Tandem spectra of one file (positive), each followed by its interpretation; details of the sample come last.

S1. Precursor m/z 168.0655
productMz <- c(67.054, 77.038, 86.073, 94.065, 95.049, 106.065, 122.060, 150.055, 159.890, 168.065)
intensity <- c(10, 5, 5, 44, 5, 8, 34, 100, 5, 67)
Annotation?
Ion C8H10NO3+, likely [M+H]+ of C8H9NO3; structure open. Class: Pyridines and derivatives. It comes off at 178 s.
Chance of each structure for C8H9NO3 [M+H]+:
  Pyridoxal, Cc1ncc(CO)c(C=O)c1O, p=15%
  not listed, p=85%

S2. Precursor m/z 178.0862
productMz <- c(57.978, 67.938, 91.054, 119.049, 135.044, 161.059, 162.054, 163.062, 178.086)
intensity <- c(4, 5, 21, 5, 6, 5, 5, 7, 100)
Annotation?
Composition C10H12NO2+; not identified further. It comes off at 181 s.

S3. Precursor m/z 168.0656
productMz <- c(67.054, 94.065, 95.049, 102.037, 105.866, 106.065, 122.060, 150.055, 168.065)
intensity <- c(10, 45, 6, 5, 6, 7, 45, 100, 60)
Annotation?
Ion C8H10NO3+, likely [M+H]+ of C8H9NO3; structure open. It comes off at 183 s.
Chance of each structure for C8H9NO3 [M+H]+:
  Pyridoxal, Cc1ncc(CO)c(C=O)c1O, p=15%
  not listed, p=85%

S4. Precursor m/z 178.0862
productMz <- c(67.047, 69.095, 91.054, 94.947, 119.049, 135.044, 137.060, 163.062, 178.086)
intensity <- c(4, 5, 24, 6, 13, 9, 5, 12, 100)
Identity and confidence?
Composition C10H12NO2+; not identified further. It comes off at 186 s.

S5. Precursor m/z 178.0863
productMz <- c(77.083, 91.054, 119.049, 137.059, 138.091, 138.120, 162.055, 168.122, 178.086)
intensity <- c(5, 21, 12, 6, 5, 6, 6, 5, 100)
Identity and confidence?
Composition C10H12NO2+; not identified further. It comes off at 195 s.
Chance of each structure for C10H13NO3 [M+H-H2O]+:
  N-Acetyldopamine, CC(=O)NCCc1ccc(O)c(O)c1, p=29%
  not listed, p=71%

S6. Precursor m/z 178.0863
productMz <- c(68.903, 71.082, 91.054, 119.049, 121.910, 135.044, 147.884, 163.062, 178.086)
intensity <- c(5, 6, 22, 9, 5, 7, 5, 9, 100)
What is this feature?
Composition C10H12NO2+; not identified further. It comes off at 200 s.

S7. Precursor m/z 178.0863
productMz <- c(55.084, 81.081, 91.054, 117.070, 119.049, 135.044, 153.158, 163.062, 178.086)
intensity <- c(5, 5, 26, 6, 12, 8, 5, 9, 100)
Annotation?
Composition C10H12NO2+; not identified further. It comes off at 206 s.

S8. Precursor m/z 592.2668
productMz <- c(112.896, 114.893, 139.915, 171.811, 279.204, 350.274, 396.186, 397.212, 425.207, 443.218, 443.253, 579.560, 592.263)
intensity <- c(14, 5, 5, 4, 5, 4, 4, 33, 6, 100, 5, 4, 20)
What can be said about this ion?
No annotation. It comes off at 207 s.

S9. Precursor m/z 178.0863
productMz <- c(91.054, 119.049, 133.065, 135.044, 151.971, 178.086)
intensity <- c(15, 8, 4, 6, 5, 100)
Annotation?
Composition C10H12NO2+; not identified further. It comes off at 211 s.

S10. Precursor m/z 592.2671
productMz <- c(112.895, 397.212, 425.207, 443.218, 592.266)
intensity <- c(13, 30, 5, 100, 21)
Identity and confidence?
Not annotated. It comes off at 212 s.

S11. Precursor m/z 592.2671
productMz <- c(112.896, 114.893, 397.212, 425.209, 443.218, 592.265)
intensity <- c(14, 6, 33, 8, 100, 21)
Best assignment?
No annotation. It comes off at 217 s.

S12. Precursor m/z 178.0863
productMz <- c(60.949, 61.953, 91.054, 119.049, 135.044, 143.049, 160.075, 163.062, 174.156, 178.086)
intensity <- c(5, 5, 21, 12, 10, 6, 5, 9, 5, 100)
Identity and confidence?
Composition C10H12NO2+; not identified further. It comes off at 222 s.

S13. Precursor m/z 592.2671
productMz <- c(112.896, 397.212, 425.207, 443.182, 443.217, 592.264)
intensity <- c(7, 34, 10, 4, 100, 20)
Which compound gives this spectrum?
No annotation. It comes off at 222 s.

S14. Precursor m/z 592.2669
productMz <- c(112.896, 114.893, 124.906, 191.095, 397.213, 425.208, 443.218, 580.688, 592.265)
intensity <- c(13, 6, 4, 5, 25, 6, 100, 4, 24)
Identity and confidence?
No annotation. It comes off at 227 s.

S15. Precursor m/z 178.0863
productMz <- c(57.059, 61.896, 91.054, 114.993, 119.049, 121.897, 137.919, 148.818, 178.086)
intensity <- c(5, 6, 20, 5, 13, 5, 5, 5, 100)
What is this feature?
Composition C10H12NO2+; not identified further. It comes off at 232 s.

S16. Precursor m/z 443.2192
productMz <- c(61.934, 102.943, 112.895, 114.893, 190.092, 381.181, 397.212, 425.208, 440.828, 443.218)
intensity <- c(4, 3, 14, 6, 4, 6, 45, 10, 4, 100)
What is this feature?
No confident match or formula. It comes off at 234 s.

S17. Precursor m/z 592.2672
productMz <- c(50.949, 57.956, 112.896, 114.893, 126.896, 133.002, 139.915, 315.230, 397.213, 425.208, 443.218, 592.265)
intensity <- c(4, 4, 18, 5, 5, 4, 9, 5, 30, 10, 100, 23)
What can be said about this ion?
Unknown. It comes off at 236 s.

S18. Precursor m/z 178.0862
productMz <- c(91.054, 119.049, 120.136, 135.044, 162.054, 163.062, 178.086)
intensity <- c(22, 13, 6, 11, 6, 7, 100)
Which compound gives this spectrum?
Composition C10H12NO2+; not identified further. It comes off at 237 s.

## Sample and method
Acquired on: Thermo Fusion
Run type: standard
Method: positive ion mode
Material: metabolite standards
Study: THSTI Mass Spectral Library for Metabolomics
